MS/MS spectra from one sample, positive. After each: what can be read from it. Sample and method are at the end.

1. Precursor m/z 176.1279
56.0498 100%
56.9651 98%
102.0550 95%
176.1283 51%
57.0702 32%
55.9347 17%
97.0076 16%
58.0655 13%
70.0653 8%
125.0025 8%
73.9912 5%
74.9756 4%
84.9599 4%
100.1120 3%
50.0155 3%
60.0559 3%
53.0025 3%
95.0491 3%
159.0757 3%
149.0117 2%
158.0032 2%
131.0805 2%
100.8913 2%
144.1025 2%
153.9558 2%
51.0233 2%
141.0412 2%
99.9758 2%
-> C8H18NO3+; most likely C8H17NO3 as [M+H]+. No structure assigned. Likely class: Carboxylic acids and derivatives. It comes off at 1.6 min.
Annotated peaks: 176.1283 = precursor; 102.0550 = C4H8NO2+; 70.0653 = C4H8N+; 58.0655 = C3H8N+; 57.0702 = C4H9+; 56.0498 = C3H6N+

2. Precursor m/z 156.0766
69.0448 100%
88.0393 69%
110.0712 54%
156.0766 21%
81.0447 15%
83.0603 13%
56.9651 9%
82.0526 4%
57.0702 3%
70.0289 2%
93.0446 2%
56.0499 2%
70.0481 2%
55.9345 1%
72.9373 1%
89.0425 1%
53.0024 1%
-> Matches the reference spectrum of 3-(1-Pyrazolyl)-alanine. Formula C6H9N3O2, ion [M+H]+, structure NC(Cn1cccn1)C(=O)O. Belongs to Carboxylic acids and derivatives. It comes off at 1.5 min.
Annotated peaks: 156.0766 = precursor; 110.0712 = C5H8N3+; 88.0393 = C3H6NO2+; 83.0603 = C4H7N2+ from *Cn1cccn1; 81.0447 = C4H5N2+ from *Cn1cccn1; 70.0289 = C3H4NO+; 69.0448 = C3H5N2+

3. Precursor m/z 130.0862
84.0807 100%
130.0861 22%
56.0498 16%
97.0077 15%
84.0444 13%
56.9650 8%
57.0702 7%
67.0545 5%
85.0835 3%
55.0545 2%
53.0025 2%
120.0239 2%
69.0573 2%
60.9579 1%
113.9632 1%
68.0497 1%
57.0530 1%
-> Composition C6H12NO2+; not identified further. It comes off at 1.5 min.
Annotated peaks: 130.0861 = precursor; 84.0807 = C5H10N+; 84.0444 = C4H6NO+; 67.0545 = C5H7+; 57.0702 = C4H9+; 56.0498 = C3H6N+

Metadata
Organism: Homo sapiens
Instrument: Q Exactive
Study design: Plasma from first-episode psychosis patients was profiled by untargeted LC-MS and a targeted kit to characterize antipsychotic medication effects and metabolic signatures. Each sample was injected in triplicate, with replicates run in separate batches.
Material: plasma
Clinical group: first episode psychosis
Data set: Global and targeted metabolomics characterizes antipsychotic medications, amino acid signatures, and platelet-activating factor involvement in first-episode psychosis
